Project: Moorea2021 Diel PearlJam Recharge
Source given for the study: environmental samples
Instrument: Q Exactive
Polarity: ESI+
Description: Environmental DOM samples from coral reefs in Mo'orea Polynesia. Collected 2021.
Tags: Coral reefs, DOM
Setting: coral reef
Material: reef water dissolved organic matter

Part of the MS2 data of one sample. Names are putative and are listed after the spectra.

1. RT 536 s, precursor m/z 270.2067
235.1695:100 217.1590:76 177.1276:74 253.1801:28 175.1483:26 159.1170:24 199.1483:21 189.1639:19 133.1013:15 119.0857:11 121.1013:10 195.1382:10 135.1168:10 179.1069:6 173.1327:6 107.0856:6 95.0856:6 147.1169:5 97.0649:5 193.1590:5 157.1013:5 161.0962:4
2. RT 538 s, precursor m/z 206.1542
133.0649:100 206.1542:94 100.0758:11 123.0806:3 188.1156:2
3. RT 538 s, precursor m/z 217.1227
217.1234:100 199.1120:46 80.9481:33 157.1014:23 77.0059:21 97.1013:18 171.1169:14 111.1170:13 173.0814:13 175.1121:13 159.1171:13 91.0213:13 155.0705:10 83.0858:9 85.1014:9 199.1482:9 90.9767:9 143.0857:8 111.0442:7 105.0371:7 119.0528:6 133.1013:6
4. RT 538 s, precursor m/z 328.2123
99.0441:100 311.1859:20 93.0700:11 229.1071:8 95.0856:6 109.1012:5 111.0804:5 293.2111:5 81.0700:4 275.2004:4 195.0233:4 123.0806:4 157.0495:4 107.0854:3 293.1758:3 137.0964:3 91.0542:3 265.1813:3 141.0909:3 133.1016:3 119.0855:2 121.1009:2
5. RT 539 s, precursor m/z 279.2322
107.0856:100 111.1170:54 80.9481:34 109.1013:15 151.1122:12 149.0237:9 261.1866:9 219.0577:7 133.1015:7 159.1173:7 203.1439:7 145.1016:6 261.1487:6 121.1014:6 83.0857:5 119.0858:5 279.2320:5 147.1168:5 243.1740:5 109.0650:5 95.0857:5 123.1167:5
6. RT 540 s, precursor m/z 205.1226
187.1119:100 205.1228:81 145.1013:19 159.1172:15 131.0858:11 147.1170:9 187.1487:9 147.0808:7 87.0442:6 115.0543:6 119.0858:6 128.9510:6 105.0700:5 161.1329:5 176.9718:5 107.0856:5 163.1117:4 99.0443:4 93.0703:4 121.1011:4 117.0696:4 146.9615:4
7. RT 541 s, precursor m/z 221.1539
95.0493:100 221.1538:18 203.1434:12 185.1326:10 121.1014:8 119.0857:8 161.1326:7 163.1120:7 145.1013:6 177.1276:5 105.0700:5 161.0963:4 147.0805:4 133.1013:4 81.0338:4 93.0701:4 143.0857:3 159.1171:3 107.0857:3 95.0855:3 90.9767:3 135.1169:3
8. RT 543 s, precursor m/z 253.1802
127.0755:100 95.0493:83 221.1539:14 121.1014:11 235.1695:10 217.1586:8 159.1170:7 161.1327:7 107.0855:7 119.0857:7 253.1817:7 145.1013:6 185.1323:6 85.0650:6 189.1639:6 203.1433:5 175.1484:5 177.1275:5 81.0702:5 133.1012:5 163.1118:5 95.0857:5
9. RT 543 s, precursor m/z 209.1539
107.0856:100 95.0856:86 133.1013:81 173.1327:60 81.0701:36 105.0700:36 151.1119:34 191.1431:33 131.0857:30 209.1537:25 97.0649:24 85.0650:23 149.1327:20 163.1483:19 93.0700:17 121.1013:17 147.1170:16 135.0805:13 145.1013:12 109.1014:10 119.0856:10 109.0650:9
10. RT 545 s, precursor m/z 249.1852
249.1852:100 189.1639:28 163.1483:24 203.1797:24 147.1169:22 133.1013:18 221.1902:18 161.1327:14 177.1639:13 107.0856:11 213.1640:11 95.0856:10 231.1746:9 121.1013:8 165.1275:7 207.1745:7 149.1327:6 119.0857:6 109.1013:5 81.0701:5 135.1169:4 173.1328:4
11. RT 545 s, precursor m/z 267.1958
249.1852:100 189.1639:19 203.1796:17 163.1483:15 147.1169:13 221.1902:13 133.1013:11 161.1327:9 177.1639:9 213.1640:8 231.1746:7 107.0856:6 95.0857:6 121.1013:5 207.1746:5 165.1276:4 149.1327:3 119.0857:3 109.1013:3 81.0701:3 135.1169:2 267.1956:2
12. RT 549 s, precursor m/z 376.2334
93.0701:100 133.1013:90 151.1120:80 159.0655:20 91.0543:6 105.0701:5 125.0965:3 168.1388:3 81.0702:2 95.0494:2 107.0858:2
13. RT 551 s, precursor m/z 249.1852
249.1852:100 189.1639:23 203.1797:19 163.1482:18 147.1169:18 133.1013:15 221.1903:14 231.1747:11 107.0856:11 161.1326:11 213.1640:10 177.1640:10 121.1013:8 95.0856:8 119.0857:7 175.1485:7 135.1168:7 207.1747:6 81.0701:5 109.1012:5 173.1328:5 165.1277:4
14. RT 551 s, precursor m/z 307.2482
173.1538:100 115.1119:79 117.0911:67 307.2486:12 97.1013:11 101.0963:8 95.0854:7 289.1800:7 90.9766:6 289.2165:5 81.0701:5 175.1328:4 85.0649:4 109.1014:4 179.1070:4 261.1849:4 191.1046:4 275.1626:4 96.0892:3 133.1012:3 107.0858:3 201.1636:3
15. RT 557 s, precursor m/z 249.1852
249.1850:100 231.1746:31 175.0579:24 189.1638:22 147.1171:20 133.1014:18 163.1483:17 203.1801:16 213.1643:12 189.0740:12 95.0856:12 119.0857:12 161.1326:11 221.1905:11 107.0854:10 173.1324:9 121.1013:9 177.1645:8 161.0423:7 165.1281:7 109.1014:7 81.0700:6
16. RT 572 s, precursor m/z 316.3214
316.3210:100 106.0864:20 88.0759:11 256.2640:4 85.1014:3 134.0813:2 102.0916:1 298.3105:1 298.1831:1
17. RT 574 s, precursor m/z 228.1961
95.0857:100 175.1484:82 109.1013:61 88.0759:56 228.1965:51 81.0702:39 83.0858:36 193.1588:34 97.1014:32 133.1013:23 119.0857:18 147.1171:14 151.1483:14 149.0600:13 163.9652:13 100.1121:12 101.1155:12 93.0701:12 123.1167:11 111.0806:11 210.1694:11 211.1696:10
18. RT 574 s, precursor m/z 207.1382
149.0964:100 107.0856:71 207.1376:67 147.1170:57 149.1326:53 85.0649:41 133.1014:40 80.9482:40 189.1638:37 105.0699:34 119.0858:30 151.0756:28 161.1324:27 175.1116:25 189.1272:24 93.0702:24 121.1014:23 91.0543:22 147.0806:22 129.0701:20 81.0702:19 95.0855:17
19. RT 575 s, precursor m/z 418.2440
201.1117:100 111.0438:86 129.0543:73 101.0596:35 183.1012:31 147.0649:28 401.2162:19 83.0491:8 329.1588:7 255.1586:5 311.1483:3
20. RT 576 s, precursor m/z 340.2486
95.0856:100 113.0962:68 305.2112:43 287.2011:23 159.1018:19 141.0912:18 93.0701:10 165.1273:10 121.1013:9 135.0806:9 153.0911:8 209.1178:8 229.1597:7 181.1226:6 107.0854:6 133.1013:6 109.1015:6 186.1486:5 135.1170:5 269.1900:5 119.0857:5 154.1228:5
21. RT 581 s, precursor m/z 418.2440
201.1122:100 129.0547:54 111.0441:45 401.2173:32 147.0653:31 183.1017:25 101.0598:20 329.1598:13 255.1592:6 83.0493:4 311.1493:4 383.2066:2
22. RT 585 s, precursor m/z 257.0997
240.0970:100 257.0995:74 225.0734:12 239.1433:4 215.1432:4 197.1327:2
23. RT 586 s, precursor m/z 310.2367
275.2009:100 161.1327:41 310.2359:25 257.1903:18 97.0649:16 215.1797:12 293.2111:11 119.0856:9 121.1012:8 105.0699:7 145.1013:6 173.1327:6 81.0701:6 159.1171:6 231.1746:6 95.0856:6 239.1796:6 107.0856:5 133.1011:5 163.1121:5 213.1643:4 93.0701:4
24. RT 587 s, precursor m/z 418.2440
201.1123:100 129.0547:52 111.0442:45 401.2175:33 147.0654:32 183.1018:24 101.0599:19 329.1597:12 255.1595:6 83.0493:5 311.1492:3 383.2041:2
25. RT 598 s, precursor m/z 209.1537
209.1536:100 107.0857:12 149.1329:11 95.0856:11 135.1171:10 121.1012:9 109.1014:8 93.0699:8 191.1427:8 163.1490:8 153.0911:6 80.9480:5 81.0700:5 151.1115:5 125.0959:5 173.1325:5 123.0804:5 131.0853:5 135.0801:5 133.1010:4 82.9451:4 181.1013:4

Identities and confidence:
1 (270.2067): Likely formula C15H24O3 ([M+NH4]+, ion C15H28NO3+). (p = 1.00).
Peak formulas, by exact mass: 253.1801 = C15H25O3+ loss of NH3; 235.1695 = C15H23O2+ loss of H2O + NH3; 217.1590 = C15H21O+ loss of 2 H2O + NH3; 199.1483 = C15H19+ loss of H9NO3; 195.1382 = C12H19O2+ loss of C3H9NO; 193.1590 = C13H21O+ loss of C2H7NO2; 189.1639 = C14H21+ loss of CH7NO3; 177.1276 = C12H17O+ loss of C3H11NO2; 175.1483 = C13H19+ loss of C2H9NO3; 173.1327 = C13H17+ loss of C2H11NO3; 159.1170 = C12H15+ loss of C3H13NO3; 157.1013 = C12H13+ loss of C3H15NO3; 147.1169 = C11H15+ loss of C4H13NO3; 135.1168 = C10H15+ loss of C5H13NO3; 133.1013 = C10H13+ loss of C5H15NO3; 121.1013 = C9H13+ loss of C6H15NO3; 119.0857 = C9H11+ loss of C6H17NO3; 107.0856 = C8H11+ loss of C7H17NO3; 97.0649 = C6H9O+ loss of C9H19NO2; 95.0856 = C7H11+ loss of C8H17NO3
2 (206.1542): Likely formula C13H19NO ([M+H]+, ion C13H20NO+). Class: Benzene and substituted derivatives. (p = 0.99).
Peak formulas, by exact mass: 206.1542 = precursor; 133.0649 = C9H9O+ loss of C4H11N; 100.0758 = C5H10NO+ loss of C8H10
3 (217.1227): Ion formula C14H17O2+; adduct and structure open.
Peak formulas, by exact mass: 217.1234 = precursor; 199.1120 = C14H15O+ loss of H2O; 175.1121 = C12H15O+ loss of C2H2O; 171.1169 = C13H15+ loss of CH2O2; 159.1171 = C12H15+ loss of C2H2O2; 157.1014 = C12H13+ loss of C2H4O2; 143.0857 = C11H11+ loss of C3H6O2; 133.1013 = C10H13+ loss of C4H4O2; 111.0442 = C6H7O2+ loss of C8H10; 97.1013 = C7H13+ loss of C7H4O2; 85.1014 = C6H13+ loss of C8H4O2; 83.0858 = C6H11+ loss of C8H6O2
4 (328.2123): Likely formula C17H26O5 ([M+NH4]+, ion C17H30NO5+).
Peak formulas, by exact mass: 311.1859 = C17H27O5+ loss of NH3; 229.1071 = C11H17O5+ loss of C6H13N; 111.0804 = C7H11O+; 109.1012 = C8H13+; 99.0441 = C5H7O2+; 95.0856 = C7H11+; 93.0700 = C7H9+; 81.0700 = C6H9+
5 (279.2322): Ion formula C18H31O2+; adduct and structure open. (p = 0.99).
Peak formulas, by exact mass: 279.2320 = precursor; 151.1122 = C10H15O+ loss of C8H16O; 147.1168 = C11H15+ loss of C7H16O2; 145.1016 = C11H13+ loss of C7H18O2; 133.1015 = C10H13+ loss of C8H18O2; 123.1167 = C9H15+ loss of C9H16O2; 121.1014 = C9H13+ loss of C9H18O2; 119.0858 = C9H11+ loss of C9H20O2; 111.1170 = C8H15+ loss of C10H16O2; 109.1013 = C8H13+ loss of C10H18O2; 109.0650 = C7H9O+ loss of C11H22O; 107.0856 = C8H11+ loss of C10H20O2; 95.0857 = C7H11+ loss of C11H20O2; 83.0857 = C6H11+ loss of C12H20O2
6 (205.1226): Likely formula C13H16O2 ([M+H]+, ion C13H17O2+). (p = 0.72).
Peak formulas, by exact mass: 205.1228 = precursor; 187.1119 = C13H15O+ loss of H2O; 163.1117 = C11H15O+ loss of C2H2O; 161.1329 = C12H17+ loss of CO2; 159.1172 = C12H15+ loss of CH2O2; 147.1170 = C11H15+ loss of C2H2O2; 147.0808 = C10H11O+ loss of C3H6O; 145.1013 = C11H13+ loss of C2H4O2; 131.0858 = C10H11+ loss of C3H6O2; 119.0858 = C9H11+ loss of C4H6O2; 115.0543 = C9H7+ loss of C4H10O2; 107.0856 = C8H11+ loss of C5H6O2; 105.0700 = C8H9+ loss of C5H8O2; 99.0443 = C5H7O2+ loss of C8H10; 87.0442 = C4H7O2+ loss of C9H10
7 (221.1539): Ion formula C14H21O2+; adduct and structure open.
Peak formulas, by exact mass: 221.1538 = precursor; 203.1434 = C14H19O+ loss of H2O; 185.1326 = C14H17+ loss of 2 H2O; 177.1276 = C12H17O+ loss of C2H4O; 163.1120 = C11H15O+ loss of C3H6O; 161.1326 = C12H17+ loss of C2H4O2; 161.0963 = C11H13O+ loss of C3H8O; 147.0805 = C10H11O+ loss of C4H10O; 145.1013 = C11H13+ loss of C3H8O2; 133.1013 = C10H13+ loss of C4H8O2; 121.1014 = C9H13+ loss of C5H8O2; 119.0857 = C9H11+ loss of C5H10O2; 105.0700 = C8H9+ loss of C6H12O2; 95.0493 = C6H7O+ loss of C8H14O; 93.0701 = C7H9+ loss of C7H12O2; 81.0338 = C5H5O+ loss of C9H16O
8 (253.1802): Ion formula C15H25O3+; adduct and structure open.
Peak formulas, by exact mass: 253.1817 = precursor; 235.1695 = C15H23O2+ loss of H2O; 221.1539 = C14H21O2+ loss of CH4O; 217.1586 = C15H21O+ loss of 2 H2O; 203.1433 = C14H19O+ loss of CH6O2; 189.1639 = C14H21+ loss of CH2O2 + H2O; 185.1323 = C14H17+ loss of CH8O3; 177.1275 = C12H17O+ loss of C3H8O2; 175.1484 = C13H19+ loss of C2H6O3; 163.1118 = C11H15O+ loss of C4H10O2; 161.1327 = C12H17+ loss of C3H8O3; 159.1170 = C12H15+ loss of C3H10O3; 133.1012 = C10H13+ loss of C5H12O3; 127.0755 = C7H11O2+ loss of C8H14O; 121.1014 = C9H13+ loss of C6H12O3; 119.0857 = C9H11+ loss of C6H14O3; 107.0855 = C8H11+ loss of C7H14O3; 95.0857 = C7H11+ loss of C8H14O3; 95.0493 = C6H7O+ loss of C9H18O2; 85.0650 = C5H9O+ loss of C10H16O2; 81.0702 = C6H9+ loss of C9H16O3
9 (209.1539): Ion formula C13H21O2+; adduct and structure open. (p = 1.00).
Peak formulas, by exact mass: 209.1537 = precursor; 191.1431 = C13H19O+ loss of H2O; 173.1327 = C13H17+ loss of 2 H2O; 163.1483 = C12H19+ loss of CH2O2; 151.1119 = C10H15O+ loss of C3H6O; 149.1327 = C11H17+ loss of C2H4O2; 147.1170 = C11H15+ loss of C2H6O2; 145.1013 = C11H13+ loss of C2H8O2; 135.0805 = C9H11O+ loss of C4H10O; 133.1013 = C10H13+ loss of C3H8O2; 131.0857 = C10H11+ loss of C3H10O2; 121.1013 = C9H13+ loss of C4H8O2; 119.0856 = C9H11+ loss of C4H10O2; 109.1014 = C8H13+ loss of C5H8O2; 109.0650 = C7H9O+ loss of C6H12O; 107.0856 = C8H11+ loss of C5H10O2; 105.0700 = C8H9+ loss of C5H12O2; 97.0649 = C6H9O+ loss of C7H12O; 95.0856 = C7H11+ loss of C6H10O2; 93.0700 = C7H9+ loss of C6H12O2; 85.0650 = C5H9O+ loss of C8H12O; 81.0701 = C6H9+ loss of C7H12O2
10 (249.1852): Ion formula C16H25O2+; adduct and structure open.
Peak formulas, by exact mass: 249.1852 = precursor; 231.1746 = C16H23O+ loss of H2O; 221.1902 = C15H25O+ loss of CO; 213.1640 = C16H21+ loss of 2 H2O; 207.1745 = C14H23O+ loss of C2H2O; 203.1797 = C15H23+ loss of CH2O2; 189.1639 = C14H21+ loss of C2H4O2; 177.1639 = C13H21+ loss of C3H4O2; 173.1328 = C13H17+ loss of C3H8O2; 165.1275 = C11H17O+ loss of C5H8O; 163.1483 = C12H19+ loss of C4H6O2; 161.1327 = C12H17+ loss of C4H8O2; 149.1327 = C11H17+ loss of C5H8O2; 147.1169 = C11H15+ loss of C5H10O2; 135.1169 = C10H15+ loss of C6H10O2; 133.1013 = C10H13+ loss of C6H12O2; 121.1013 = C9H13+ loss of C7H12O2; 119.0857 = C9H11+ loss of C7H14O2; 109.1013 = C8H13+ loss of C8H12O2; 107.0856 = C8H11+ loss of C8H14O2; 95.0856 = C7H11+ loss of C9H14O2; 81.0701 = C6H9+ loss of C10H16O2
11 (267.1958): Level 3: related to the [M+H-H2O]+ ion of 12,15-dihydroxy-7-methyl-8-oxabicyclo[11.3.0]hexadeca-2,10-dien-9-one, CC1CCCC=CC2CC(O)CC2C(O)C=CC(=O)O1, with +H4 (+4.0313 Da). 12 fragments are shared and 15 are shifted. Ion formula C16H27O3+. Reads as four more hydrogens. The link is tentative.
Peak formulas, by exact mass: 267.1956 = precursor; 249.1852 = C16H25O2+ loss of H2O; 231.1746 = C16H23O+ loss of 2 H2O; 221.1902 = C15H25O+ loss of CH2O2; 213.1640 = C16H21+ loss of 3 H2O; 207.1746 = C14H23O+ loss of C2H4O2; 203.1796 = C15H23+ loss of CH2O2 + H2O; 189.1639 = C14H21+ loss of C2H6O3; 177.1639 = C13H21+ loss of C3H6O3; 163.1483 = C12H19+ loss of C4H8O3; 161.1327 = C12H17+ loss of C4H10O3; 149.1327 = C11H17+ loss of C5H10O3; 147.1169 = C11H15+ loss of C5H12O3; 135.1169 = C10H15+ loss of C6H12O3; 133.1013 = C10H13+ loss of C6H14O3; 121.1013 = C9H13+ loss of C7H14O3; 119.0857 = C9H11+ loss of C7H16O3; 109.1013 = C8H13+ loss of C8H14O3; 107.0856 = C8H11+ loss of C8H16O3; 95.0857 = C7H11+ loss of C9H16O3; 81.0701 = C6H9+ loss of C10H18O3
12 (376.2334): Ion formula C18H34NO7+; adduct and structure open.
Peak formulas, by exact mass: 159.0655 = C7H11O4+; 151.1120 = C10H15O+; 133.1013 = C10H13+; 105.0701 = C8H9+; 93.0701 = C7H9+; 91.0543 = C7H7+
13 (249.1852): Ion formula C16H25O2+; adduct and structure open.
Peak formulas, by exact mass: 249.1852 = precursor; 231.1747 = C16H23O+ loss of H2O; 221.1903 = C15H25O+ loss of CO; 213.1640 = C16H21+ loss of 2 H2O; 207.1747 = C14H23O+ loss of C2H2O; 203.1797 = C15H23+ loss of CH2O2; 189.1639 = C14H21+ loss of C2H4O2; 177.1640 = C13H21+ loss of C3H4O2; 175.1485 = C13H19+ loss of C3H6O2; 173.1328 = C13H17+ loss of C3H8O2; 165.1277 = C11H17O+ loss of C5H8O; 163.1482 = C12H19+ loss of C4H6O2; 161.1326 = C12H17+ loss of C4H8O2; 147.1169 = C11H15+ loss of C5H10O2; 135.1168 = C10H15+ loss of C6H10O2; 133.1013 = C10H13+ loss of C6H12O2; 121.1013 = C9H13+ loss of C7H12O2; 119.0857 = C9H11+ loss of C7H14O2; 109.1012 = C8H13+ loss of C8H12O2; 107.0856 = C8H11+ loss of C8H14O2; 95.0856 = C7H11+ loss of C9H14O2; 81.0701 = C6H9+ loss of C10H16O2
14 (307.2482): Likely formula C16H34O5 ([M+H]+, ion C16H35O5+). Class: Organooxygen compounds. (p = 0.98).
Peak formulas, by exact mass: 307.2486 = precursor; 175.1328 = C9H19O3+ loss of C7H16O2; 173.1538 = C10H21O2+ loss of C6H14O3; 117.0911 = C6H13O2+ loss of C10H22O3; 115.1119 = C7H15O+ loss of C9H20O4; 101.0963 = C6H13O+; 97.1013 = C7H13+; 95.0854 = C7H11+; 85.0649 = C5H9O+; 81.0701 = C6H9+
15 (249.1852): Ion formula C16H25O2+; adduct and structure open. (p = 1.00).
Peak formulas, by exact mass: 249.1850 = precursor; 231.1746 = C16H23O+ loss of H2O; 221.1905 = C15H25O+ loss of CO; 213.1643 = C16H21+ loss of 2 H2O; 203.1801 = C15H23+ loss of CH2O2; 189.1638 = C14H21+ loss of C2H4O2; 177.1645 = C13H21+ loss of C3H4O2; 173.1324 = C13H17+ loss of C3H8O2; 165.1281 = C11H17O+ loss of C5H8O; 163.1483 = C12H19+ loss of C4H6O2; 161.1326 = C12H17+ loss of C4H8O2; 147.1171 = C11H15+ loss of C5H10O2; 133.1014 = C10H13+ loss of C6H12O2; 121.1013 = C9H13+ loss of C7H12O2; 119.0857 = C9H11+ loss of C7H14O2; 109.1014 = C8H13+ loss of C8H12O2; 107.0854 = C8H11+ loss of C8H14O2; 95.0856 = C7H11+ loss of C9H14O2; 81.0700 = C6H9+ loss of C10H16O2
16 (316.3214): Ion formula C19H42NO2+; adduct and structure open.
Peak formulas, by exact mass: 316.3210 = precursor; 298.3105 = C19H40NO+ loss of H2O; 256.2640 = C16H34NO+ loss of C3H8O; 85.1014 = C6H13+
17 (228.1961): Ion formula C13H26NO2+; adduct and structure open. (p = 1.00).
Peak formulas, by exact mass: 228.1965 = precursor; 211.1696 = C13H23O2+ loss of NH3; 193.1588 = C13H21O+ loss of H2O + NH3; 175.1484 = C13H19+ loss of 2 H2O + NH3; 151.1483 = C11H19+ loss of C2H7NO2; 147.1171 = C11H15+ loss of C2H11NO2; 133.1013 = C10H13+ loss of C3H13NO2; 123.1167 = C9H15+ loss of C4H11NO2; 119.0857 = C9H11+ loss of C4H15NO2; 111.0806 = C7H11O+ loss of C6H15NO; 109.1013 = C8H13+ loss of C5H13NO2; 100.1121 = C6H14N+ loss of C7H12O2; 97.1014 = C7H13+ loss of C6H13NO2; 95.0857 = C7H11+ loss of C6H15NO2; 93.0701 = C7H9+ loss of C6H17NO2; 88.0759 = C4H10NO+ loss of C9H16O; 83.0858 = C6H11+ loss of C7H15NO2; 81.0702 = C6H9+ loss of C7H17NO2
18 (207.1382): Ion formula C13H19O2+; adduct and structure open.
Peak formulas, by exact mass: 207.1376 = precursor; 189.1272 = C13H17O+ loss of H2O; 175.1116 = C12H15O+ loss of CH4O; 161.1324 = C12H17+ loss of CH2O2; 151.0756 = C9H11O2+ loss of C4H8; 149.1326 = C11H17+ loss of C2H2O2; 149.0964 = C10H13O+ loss of C3H6O; 147.1170 = C11H15+ loss of C2H4O2; 147.0806 = C10H11O+ loss of C3H8O; 133.1014 = C10H13+ loss of C3H6O2; 129.0701 = C10H9+ loss of C3H10O2; 121.1014 = C9H13+ loss of C4H6O2; 119.0858 = C9H11+ loss of C4H8O2; 107.0856 = C8H11+ loss of C5H8O2; 105.0699 = C8H9+ loss of C5H10O2; 95.0855 = C7H11+ loss of C6H8O2; 93.0702 = C7H9+ loss of C6H10O2; 91.0543 = C7H7+ loss of C6H12O2; 85.0649 = C5H9O+ loss of C8H10O; 81.0702 = C6H9+ loss of C7H10O2
19 (418.2440): Ion formula C20H36NO8+; adduct and structure open. (p = 1.00).
Peak formulas, by exact mass: 401.2162 = C20H33O8+ loss of NH3; 329.1588 = C16H25O7+ loss of C4H11NO; 255.1586 = C14H23O4+ loss of C6H13NO4; 201.1117 = C10H17O4+; 183.1012 = C10H15O3+; 147.0649 = C6H11O4+; 129.0543 = C6H9O3+; 111.0438 = C6H7O2+; 101.0596 = C5H9O2+; 83.0491 = C5H7O+
20 (340.2486): Likely formula C19H30O4 ([M+NH4]+, ion C19H34NO4+).
Peak formulas, by exact mass: 305.2112 = C19H29O3+ loss of H2O + NH3; 287.2011 = C19H27O2+ loss of 2 H2O + NH3; 269.1900 = C19H25O+ loss of H9NO3; 229.1597 = C16H21O+ loss of C3H13NO3; 209.1178 = C12H17O3+ loss of C7H17NO; 186.1486 = C10H20NO2+ loss of C9H14O2; 181.1226 = C11H17O2+ loss of C8H17NO2; 165.1273 = C11H17O+ loss of C8H17NO3; 159.1018 = C8H15O3+ loss of C11H19NO; 154.1228 = C9H16NO+ loss of C10H18O3; 153.0911 = C9H13O2+ loss of C10H21NO2; 141.0912 = C8H13O2+ loss of C11H21NO2; 135.1170 = C10H15+; 135.0806 = C9H11O+; 133.1013 = C10H13+; 121.1013 = C9H13+; 119.0857 = C9H11+; 113.0962 = C7H13O+; 109.1015 = C8H13+; 107.0854 = C8H11+; 95.0856 = C7H11+; 93.0701 = C7H9+
21 (418.2440): Ion formula C20H36NO8+; adduct and structure open. (p = 1.00).
Peak formulas, by exact mass: 401.2173 = C20H33O8+ loss of NH3; 329.1598 = C16H25O7+ loss of C4H11NO; 255.1592 = C14H23O4+ loss of C6H13NO4; 201.1122 = C10H17O4+; 183.1017 = C10H15O3+; 147.0653 = C6H11O4+; 129.0547 = C6H9O3+; 111.0441 = C6H7O2+; 101.0598 = C5H9O2+; 83.0493 = C5H7O+
22 (257.0997): Likely formula C16H16OS ([M+H]+, ion C16H17OS+). (p = 0.90).
Structure candidates for C16H16OS [M+H]+, most likely first: 3-ethyl-8-methyl-6H-benzo[c]thiochromene 5-oxide, CCc1ccc2c(c1)S(=O)Cc1cc(C)ccc1-2 0.04; 2,9,9-trimethylthioxanthene 10-oxide, Cc1ccc2c(c1)C(C)(C)c1ccccc1S2=O 0.03; CCc1ccc2c(c1)S(=O)c1cc(CC)ccc1-2 (in silico) 0.03; none of these 0.90
Peak formulas, by exact mass: 257.0995 = precursor; 240.0970 = C16H16S+•; 225.0734 = C15H13S+ loss of CH4O
23 (310.2367): Likely formula C18H28O3 ([M+NH4]+, ion C18H32NO3+). (p = 0.96).
Peak formulas, by exact mass: 310.2359 = precursor; 293.2111 = C18H29O3+ loss of NH3; 275.2009 = C18H27O2+ loss of H2O + NH3; 257.1903 = C18H25O+ loss of 2 H2O + NH3; 239.1796 = C18H23+ loss of H9NO3; 231.1746 = C16H23O+ loss of C2H9NO2; 215.1797 = C16H23+ loss of C2H9NO3; 213.1643 = C16H21+ loss of C2H11NO3; 163.1121 = C11H15O+ loss of C7H17NO2; 161.1327 = C12H17+ loss of C6H15NO3; 159.1171 = C12H15+ loss of C6H17NO3; 145.1013 = C11H13+ loss of C7H19NO3; 133.1011 = C10H13+ loss of C8H19NO3; 121.1012 = C9H13+ loss of C9H19NO3; 119.0856 = C9H11+ loss of C9H21NO3; 107.0856 = C8H11+; 105.0699 = C8H9+; 97.0649 = C6H9O+; 95.0856 = C7H11+; 81.0701 = C6H9+
24 (418.2440): Ion formula C20H36NO8+; adduct and structure open. (p = 1.00).
Peak formulas, by exact mass: 401.2175 = C20H33O8+ loss of NH3; 329.1597 = C16H25O7+ loss of C4H11NO; 255.1595 = C14H23O4+ loss of C6H13NO4; 201.1123 = C10H17O4+; 183.1018 = C10H15O3+; 147.0654 = C6H11O4+; 129.0547 = C6H9O3+; 111.0442 = C6H7O2+; 101.0599 = C5H9O2+; 83.0493 = C5H7O+
25 (209.1537): Ion formula C13H21O2+; adduct and structure open. (p = 1.00).
Peak formulas, by exact mass: 209.1536 = precursor; 191.1427 = C13H19O+ loss of H2O; 173.1325 = C13H17+ loss of 2 H2O; 163.1490 = C12H19+ loss of CH2O2; 153.0911 = C9H13O2+ loss of C4H8; 151.1115 = C10H15O+ loss of C3H6O; 149.1329 = C11H17+ loss of C2H4O2; 135.1171 = C10H15+ loss of C3H6O2; 135.0801 = C9H11O+ loss of C4H10O; 133.1010 = C10H13+ loss of C3H8O2; 131.0853 = C10H11+ loss of C3H10O2; 125.0959 = C8H13O+ loss of C5H8O; 123.0804 = C8H11O+ loss of C5H10O; 121.1012 = C9H13+ loss of C4H8O2; 109.1014 = C8H13+ loss of C5H8O2; 107.0857 = C8H11+ loss of C5H10O2; 95.0856 = C7H11+ loss of C6H10O2; 93.0699 = C7H9+ loss of C6H12O2; 81.0700 = C6H9+ loss of C7H12O2
